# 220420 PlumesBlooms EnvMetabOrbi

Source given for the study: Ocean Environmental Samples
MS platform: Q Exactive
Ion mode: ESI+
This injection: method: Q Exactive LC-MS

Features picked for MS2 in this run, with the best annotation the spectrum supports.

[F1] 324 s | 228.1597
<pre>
[81.070,16] = C6H9+
[91.054,9] = C7H7+
[97.065,5] = C6H9O+
[105.070,14] = C8H9+
[107.086,6] = C8H11+
[109.065,4] = C7H9O+
[119.086,13] = C9H11+
[121.101,10] = C9H13+
[123.117,14] = C9H15+
[133.101,7]
[147.117,100] = C11H15+
[157.101,18] = C12H13+
[165.128,44] = C11H17O+
[175.112,26] = C12H15O+
[193.122,23] = C12H17O2+
[210.149,12]
[211.133,27] = C12H19O3+
[228.159,21] = C12H22NO3+ precursor
</pre>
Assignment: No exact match. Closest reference: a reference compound, NC(CCCCCC(=O)O)CCCCC(=O)O ([M+H]+ 246.1700), shifted by -18.0106 (-H2O). Ion formula C12H22NO3+. Probably water lost: an anhydro form, or an in-source dehydration ion of the same compound; the site is not known. The link is tentative.

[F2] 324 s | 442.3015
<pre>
[83.086,4] = C6H11+
[87.081,3]
[89.060,8] = C4H9O2+
[97.101,3]
[107.086,5] = C8H11+
[125.096,13] = C8H13O+
[133.086,6]
[143.107,100] = C8H15O2+
[283.175,12] = C12H27O7+
</pre>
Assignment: C20H44NO9+ fits the precursor and fragments; [M+NH4]+ of C20H40O9. Structure not assigned.

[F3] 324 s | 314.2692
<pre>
[81.070,7] = C6H9+
[84.081,4] = C5H10N+
[87.044,7] = C4H7O2+
[89.060,4]
[103.075,3] = C5H11O2+
[123.117,14] = C9H15+
[133.086,3]
[140.143,17] = C9H18N+
[200.143,2]
[219.102,2]
[237.112,3]
[251.128,4]
[261.148,3]
[269.139,9]
[279.122,3]
[279.159,3]
[296.200,8]
[314.269,100] = C18H36NO3+ precursor
</pre>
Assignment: Ion formula C18H36NO3+; adduct and structure open.

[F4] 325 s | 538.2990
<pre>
[87.044,8] = C4H7O2+
[89.060,100] = C4H9O2+
[107.026,89] = C4H8ClO+
[117.091,4]
[131.070,3]
[133.086,69]
[151.052,64] = C6H12ClO2+
[177.112,17] = C8H17O4+
[195.078,35] = C8H16ClO3+
[221.138,3]
[239.105,5] = C10H20ClO4+
[521.272,12] = C22H46ClO11+
[538.299,3] = C22H49ClNO11+ precursor
</pre>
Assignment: Ion C22H49ClNO11+, likely [M+NH4]+ of C22H45ClO11; structure open.
Ranked candidates for C22H45ClO11 [M+NH4]+: OCCOCCOCCOCCOCCOCCOCCOCCOCCOCCOCCCl (0.46); other (0.54)

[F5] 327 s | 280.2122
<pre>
[86.060,4]
[89.060,37] = C4H9O2+
[95.086,2]
[107.049,2]
[107.070,2]
[113.096,19] = C7H13O+
[133.086,11]
[151.097,100] = C6H15O4+
[157.122,9]
[163.039,3]
[195.065,14]
[263.186,7] = C13H27O5+
</pre>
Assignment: Ion C13H30NO5+; neutral C13H26O5, RDBE 1; structure open.

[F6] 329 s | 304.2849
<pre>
[83.086,5] = C6H11+
[88.076,18]
[93.070,1]
[95.086,1]
[97.065,1]
[97.101,2] = C7H13+
[106.086,36]
[107.085,1] = C8H11+
[111.080,2] = C7H11O+
[111.117,2] = C8H15+
[149.133,3] = C11H17+
[183.101,1]
[191.107,1]
[209.117,1]
[227.128,1]
[286.238,10]
[286.275,8] = C17H36NO2+
[304.285,100] = C17H38NO3+ precursor
</pre>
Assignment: Ion formula probably C17H38NO3+.

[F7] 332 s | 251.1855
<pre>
[83.086,4] = C6H11+
[89.060,100] = C4H9O2+
[101.096,9] = C6H13O+
[107.070,4] = C4H11O3+
[133.086,27]
[145.122,11] = C8H17O2+
[151.097,3] = C6H15O4+
[177.112,5] = C8H17O4+
[195.123,9] = C8H19O5+
[251.185,11] = C12H27O5+ precursor
</pre>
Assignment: Neutral formula C12H26O5 ([M+H]+); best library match Tetraethyleneglycol monobutyl ether, SMILES CCCCOCCOCCOCCOCCO.

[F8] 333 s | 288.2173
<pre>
[84.045,5] = C4H6NO+
[99.044,3] = C5H7O2+
[102.055,11] = C4H8NO2+
[116.071,59] = C5H10NO2+
[130.086,31] = C6H12NO2+
[153.091,1]
[176.092,8] = C7H14NO4+
[193.122,2]
[211.132,1]
[214.180,65] = C12H24NO2+
[228.196,47] = C13H26NO2+
[253.144,2]
[256.227,2]
[288.219,100] = C15H30NO4+ precursor
</pre>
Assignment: Ion formula C15H30NO4+; adduct and structure open.

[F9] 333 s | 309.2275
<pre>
[81.070,28] = C6H9+
[83.086,8] = C6H11+
[85.065,27] = C5H9O+
[87.044,9] = C4H7O2+
[97.065,7] = C6H9O+
[99.081,100] = C6H11O+
[101.060,7] = C5H9O2+
[103.039,7] = C4H7O3+
[115.075,9] = C6H11O2+
[117.091,39] = C6H13O2+
[143.107,17] = C8H15O2+
[155.107,6] = C9H15O2+
[157.123,35] = C9H17O2+
[158.126,8]
[159.128,7]
[175.133,15] = C9H19O3+
[233.175,9] = C12H25O4+
[309.227,16] = C15H33O6+ precursor
</pre>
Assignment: Ion C15H33O6+, likely [M+H]+ of C15H32O6; structure open. Likely class: Organooxygen compounds.
Ranked candidates for C15H32O6 [M+H]+: 1-[2,2-bis(2-hydroxypropoxymethyl)butoxy]propan-2-ol, CCC(COCC(C)O)(COCC(C)O)COCC(C)O (0.08); 3-[2,2-bis(3-hydroxypropoxymethyl)butoxy]propan-1-ol, CCC(COCCCO)(COCCCO)COCCCO (0.07); other (0.85)

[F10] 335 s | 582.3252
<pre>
[87.044,11] = C4H7O2+
[89.060,100] = C4H9O2+
[107.026,84] = C4H8ClO+
[117.091,5] = C6H13O2+
[131.070,3]
[133.086,65]
[151.052,62] = C6H12ClO2+
[177.112,15] = C8H17O4+
[195.078,32] = C8H16ClO3+
[221.138,3]
[239.105,4] = C10H20ClO4+
[565.299,7] = C24H50ClO12+
[582.325,3] = C24H53ClNO12+ precursor
</pre>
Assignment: Ion C24H53ClNO12+, likely [M+NH4]+ of C24H49ClO12; structure open. Likely class: Organooxygen compounds.
Ranked candidates for C24H49ClO12 [M+NH4]+: OCCOCCOCCOCCOCCOCCOCCOCCOCCOCCOCCOCCCl (0.47); other (0.53)

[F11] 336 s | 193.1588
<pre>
[79.054,8] = C6H7+
[81.070,9] = C6H9+
[91.054,5] = C7H7+
[93.070,13] = C7H9+
[95.086,10] = C7H11+
[105.070,38] = C8H9+
[107.086,100] = C8H11+
[109.101,4] = C8H13+
[119.086,27] = C9H11+
[121.101,5] = C9H13+
[123.117,4] = C9H15+
[133.101,45]
[135.117,85] = C10H15+
[137.096,5] = C9H13O+
[147.117,6] = C11H15+
[175.076,5]
[175.148,68] = C13H19+
[193.159,32] = C13H21O+ precursor
</pre>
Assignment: Ion formula C13H21O+; adduct and structure open.

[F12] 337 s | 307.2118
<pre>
[81.070,4]
[85.065,4]
[87.044,9] = C4H7O2+
[89.060,5] = C4H9O2+
[93.070,3]
[95.086,5] = C7H11+
[97.065,7] = C6H9O+
[97.101,6] = C7H13+
[99.044,4]
[99.081,7] = C6H11O+
[101.060,16] = C5H9O2+
[115.076,18] = C6H11O2+
[121.101,12] = C9H13+
[139.112,22] = C9H15O+
[151.096,4] = C6H15O4+
[157.122,100] = C9H17O2+
[201.149,4]
[289.142,4]
</pre>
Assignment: Ion C15H31O6+, likely [M+H]+ of C15H30O6; structure open.
Ranked candidates for C15H30O6 [M+H]+: O=C(O)CCCCCCCCOCCOCCOCCO (in silico) (0.11); O=C(CCCCCCCCO)OCCOCCOCCO (in silico) (0.09); other (0.80)

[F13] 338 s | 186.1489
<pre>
[79.054,4] = C6H7+
[81.070,6] = C6H9+
[91.054,27] = C7H7+
[93.070,25] = C7H9+
[95.049,3]
[95.086,78] = C7H11+
[100.076,5]
[109.101,85] = C8H13+
[111.081,3]
[112.076,3]
[112.112,7] = C7H14N+
[119.086,56] = C9H11+
[124.112,3] = C8H14N+
[134.096,16]
[136.112,9] = C9H14N+
[137.096,100] = C9H13O+
[154.123,36] = C9H16NO+
[186.149,93] = C10H20NO2+ precursor
</pre>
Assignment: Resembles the [M+H]+ spectrum of gabapentin (NCC1(CC(=O)O)CCCCC1, m/z 172.1332); the precursor differs by +CH2. Ion C10H20NO2+, neutral C10H19NO2. The formula is firmer than the structure.

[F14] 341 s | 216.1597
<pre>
[79.054,3] = C6H7+
[81.070,4] = C6H9+
[93.070,6] = C7H9+
[95.086,4] = C7H11+
[97.065,6] = C6H9O+
[100.076,3] = C5H10NO+
[107.086,7] = C8H11+
[111.117,3] = C8H15+
[135.117,29] = C10H15+
[145.101,3]
[152.143,25] = C10H18N+
[153.127,15] = C10H17O+
[163.112,5] = C11H15O+
[170.154,9] = C10H20NO+
[180.138,17] = C11H18NO+
[181.122,4] = C11H17O2+
[198.149,100] = C11H20NO2+
[199.133,3] = C11H19O3+
</pre>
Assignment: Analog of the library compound (CCCC(C)CC(CN)CC(=O)O); mass difference +27.9949, +CO. That gives C11H21NO3 ([M+H]+). The scaffold is a hypothesis.

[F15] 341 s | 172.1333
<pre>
[81.070,5] = C6H9+
[83.086,4] = C6H11+
[85.065,2]
[88.039,4]
[91.054,3]
[93.070,3]
[95.086,7] = C7H11+
[109.101,100] = C8H13+
[111.080,4]
[119.086,8] = C9H11+
[137.096,7] = C9H13O+
[155.107,20] = C9H15O2+
[172.133,3] = C9H18NO2+ precursor
</pre>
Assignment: Ion C9H18NO2+, likely [M+NH4]+ of C9H14O2; structure open.

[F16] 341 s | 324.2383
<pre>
[87.044,2]
[89.060,40] = C4H9O2+
[95.086,3]
[107.070,3]
[113.096,24] = C7H13O+
[133.086,26]
[151.097,5] = C6H15O4+
[157.122,15] = C9H17O2+
[177.112,5] = C8H17O4+
[195.123,100] = C8H19O5+
[307.212,7] = C15H31O6+
</pre>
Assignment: Ion C15H34NO6+, likely [M+NH4]+ of C15H30O6; structure open. Likely class: Organooxygen compounds.

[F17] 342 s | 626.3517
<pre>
[87.044,14] = C4H7O2+
[89.060,100] = C4H9O2+
[107.026,85] = C4H8ClO+
[117.091,5] = C6H13O2+
[131.070,3]
[133.086,64]
[151.052,62] = C6H12ClO2+
[177.112,13] = C8H17O4+
[195.078,30] = C8H16ClO3+
[221.139,3]
[239.105,3]
[609.324,5] = C26H54ClO13+
[626.354,3] = C26H57ClNO13+ precursor
</pre>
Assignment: Ion C26H57ClNO13+, likely [M+NH4]+ of C26H53ClO13; structure open.
Ranked candidates for C26H53ClO13 [M+NH4]+: OCCOCCOCCOCCOCCOCCOCCOCCOCCOCCOCCOCCOCCCl (0.43); other (0.57)

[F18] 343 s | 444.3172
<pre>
[87.044,100] = C4H7O2+
[88.048,2]
[89.060,86] = C4H9O2+
[102.068,3]
[103.039,20] = C4H7O3+
[103.075,4]
[117.055,27] = C5H9O3+
[117.091,3]
[131.070,7] = C6H11O3+
[133.086,57]
[161.081,2]
[175.097,3]
[177.112,17] = C8H17O4+
[221.139,3]
[239.149,3]
[283.174,3]
[327.202,6] = C14H31O8+
[371.228,21] = C16H35O9+
</pre>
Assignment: Ion C20H46NO9+, likely [M+NH4]+ of C20H42O9; structure open. Likely class: Organooxygen compounds.
Ranked candidates for C20H42O9 [M+NH4]+: CC(C)(C)OCCOCCOCCOCCOCCOCCOCCOCCO (0.36); CCC(C)OCCOCCOCCOCCOCCOCCOCCOCCO (0.06); other (0.58)

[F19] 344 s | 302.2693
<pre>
[81.070,1] = C6H9+
[83.086,1]
[85.065,1]
[86.060,1]
[88.076,12] = C4H10NO+
[95.086,1] = C7H11+
[97.101,1] = C7H13+
[100.076,1]
[102.091,1]
[106.086,19] = C4H12NO2+
[109.101,2] = C8H13+
[123.117,1] = C9H15+
[284.259,23] = C17H34NO2+
[302.269,100] = C17H36NO3+ precursor
</pre>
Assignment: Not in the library, but it fragments like Thr-C13:0 (CCCCCCCCCCCCC(=O)NC(C(=O)O)C(C)O) offset by -13.9793 = +H2 -O. So [M+H]+ of C17H35NO3. Probably a carbonyl reduced to CH2; the site is not known. The scaffold is a hypothesis.

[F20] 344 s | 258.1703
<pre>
[91.054,10] = C7H7+
[93.070,6] = C7H9+
[95.086,100] = C7H11+
[101.060,40] = C5H9O2+
[119.086,9] = C9H11+
[121.101,60] = C9H13+
[129.055,41] = C6H9O3+
[139.112,27] = C9H15O+
[145.101,7] = C11H13+
[163.112,38] = C11H15O+
[165.091,11] = C10H13O2+
[177.128,7] = C12H17O+
[181.122,77] = C11H17O2+
[183.102,25] = C10H15O3+
[205.123,26] = C13H17O2+
[223.133,44] = C13H19O3+
[240.232,7]
[241.144,93] = C13H21O4+
</pre>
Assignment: Ion formula C13H24NO4+; adduct and structure open.

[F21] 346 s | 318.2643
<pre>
[88.076,7] = C4H10NO+
[95.086,2] = C7H11+
[97.065,1] = C6H9O+
[97.101,1] = C7H13+
[106.086,11] = C4H12NO2+
[111.080,1] = C7H11O+
[121.101,1] = C9H13+
[125.060,1] = C7H9O2+
[169.087,1] = C9H13O3+
[174.149,2] = C9H20NO2+
[185.154,6] = C11H21O2+
[205.123,2]
[223.133,3]
[241.144,2]
[251.092,3]
[265.144,1]
[300.254,17] = C17H34NO3+
[318.265,100] = C17H36NO4+ precursor
</pre>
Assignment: Formula only (level 4): C17H35NO4, [M+H]+.

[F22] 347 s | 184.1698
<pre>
[81.070,19] = C6H9+
[83.086,63] = C6H11+
[86.060,15] = C4H8NO+
[93.070,26] = C7H9+
[95.086,18] = C7H11+
[97.065,26] = C6H9O+
[97.101,10] = C7H13+
[100.076,26] = C5H10NO+
[107.086,26] = C8H11+
[109.101,17] = C8H13+
[111.080,22] = C7H11O+
[114.091,22] = C6H12NO+
[121.101,20] = C9H13+
[125.133,10] = C9H17+
[128.107,11] = C7H14NO+
[149.133,100] = C11H17+
[167.143,62] = C11H19O+
[184.170,80] = C11H22NO+ precursor
</pre>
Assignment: Ion formula C11H22NO+; adduct and structure open.

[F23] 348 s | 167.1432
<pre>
[79.054,17] = C6H7+
[81.070,36] = C6H9+
[83.086,39] = C6H11+
[84.960,95]
[93.070,42] = C7H9+
[95.086,22] = C7H11+
[97.065,18] = C6H9O+
[97.101,10] = C7H13+
[102.970,18]
[107.086,78] = C8H11+
[109.065,27] = C7H9O+
[109.101,18] = C8H13+
[111.081,16] = C7H11O+
[121.101,37] = C9H13+
[125.096,14] = C8H13O+
[149.096,23]
[149.133,100] = C11H17+
[167.143,77] = C11H19O+ precursor
</pre>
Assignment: Ion formula C11H19O+; adduct and structure open. May be an in-source fragment.

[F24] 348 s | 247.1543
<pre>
[83.086,3]
[113.060,100] = C6H9O2+
[131.070,5] = C6H11O3+
[149.133,17] = C11H17+
[167.143,17] = C11H19O+
[184.170,14]
[185.154,4]
[202.180,33]
</pre>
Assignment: Ion formula C12H23O5+; adduct and structure open.

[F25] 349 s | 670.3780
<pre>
[87.044,14] = C4H7O2+
[89.060,100] = C4H9O2+
[107.026,80] = C4H8ClO+
[117.091,7] = C6H13O2+
[131.070,4]
[133.086,62]
[151.052,55] = C6H12ClO2+
[175.097,2]
[177.112,15] = C8H17O4+
[195.078,28] = C8H16ClO3+
[239.105,3]
[653.352,3]
[670.377,3] = C28H61ClNO14+ precursor
</pre>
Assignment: Ion C28H61ClNO14+, likely [M+NH4]+ of C28H57ClO14; structure open.
Ranked candidates for C28H57ClO14 [M+NH4]+: OCCOCCOCCOCCOCCOCCOCCOCCOCCOCCOCCOCCOCCOCCCl (0.47); other (0.53)

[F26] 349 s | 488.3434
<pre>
[87.044,11] = C4H7O2+
[89.060,100] = C4H9O2+
[103.039,2]
[131.070,4]
[133.086,73]
[177.112,20] = C8H17O4+
[221.139,4] = C10H21O5+
[239.149,2]
[283.175,2]
[327.202,3]
[371.228,3]
[415.254,45] = C18H39O10+
[488.343,3] = C22H50NO10+ precursor
</pre>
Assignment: Ion C22H50NO10+, likely [M+NH4]+ of C22H46O10; structure open.
Ranked candidates for C22H46O10 [M+NH4]+: CCCCC(O)COCCOCCOCCOCCOCCOCCOCCOCCO (0.17); CC(C)CC(O)COCCOCCOCCOCCOCCOCCOCCOCCO (0.04); CCC(C)C(O)COCCOCCOCCOCCOCCOCCOCCOCCO (0.04); CCCCOCCOCCOCCOCCOCCOCCOCCOCCOCCO (0.04); other (0.71)

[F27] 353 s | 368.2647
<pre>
[87.044,3]
[89.060,59] = C4H9O2+
[95.086,7] = C7H11+
[97.101,3]
[113.096,39] = C7H13O+
[129.091,2]
[133.086,49]
[151.097,6] = C6H15O4+
[157.122,31] = C9H17O2+
[177.112,9] = C8H17O4+
[195.123,5] = C8H19O5+
[239.149,100] = C10H23O6+
[351.238,7] = C17H35O7+
</pre>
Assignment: Ion C17H38NO7+, likely [M+NH4]+ of C17H34O7; structure open. Likely class: Organooxygen compounds.

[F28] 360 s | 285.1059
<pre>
[91.054,5] = C7H7+
[183.092,7] = C12H11N2+
[213.048,2]
[242.051,42] = C13H10N2OS+•
[243.059,100] = C13H11N2OS+
[285.106,32] = C16H17N2OS+ precursor
</pre>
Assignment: Ion formula probably C16H17N2OS+.

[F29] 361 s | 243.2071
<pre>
[81.070,4] = C6H9+
[83.086,4]
[93.070,2]
[95.086,4]
[97.101,3]
[99.044,3]
[107.086,4]
[121.101,3]
[163.148,9] = C12H19+
[173.133,3]
[180.175,22] = C12H22N+
[181.159,4]
[198.185,4] = C12H24NO+
[208.170,11] = C13H22NO+
[226.180,100] = C13H24NO2+
[243.207,11] = C13H27N2O2+ precursor
</pre>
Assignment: Ion C13H27N2O2+, likely [M+H]+ of C13H26N2O2; structure open. Likely class: Fatty Acyls.
Ranked candidates for C13H26N2O2 [M+H]+: tridecanediamide, NC(=O)CCCCCCCCCCCC(N)=O (0.39); other (0.61)
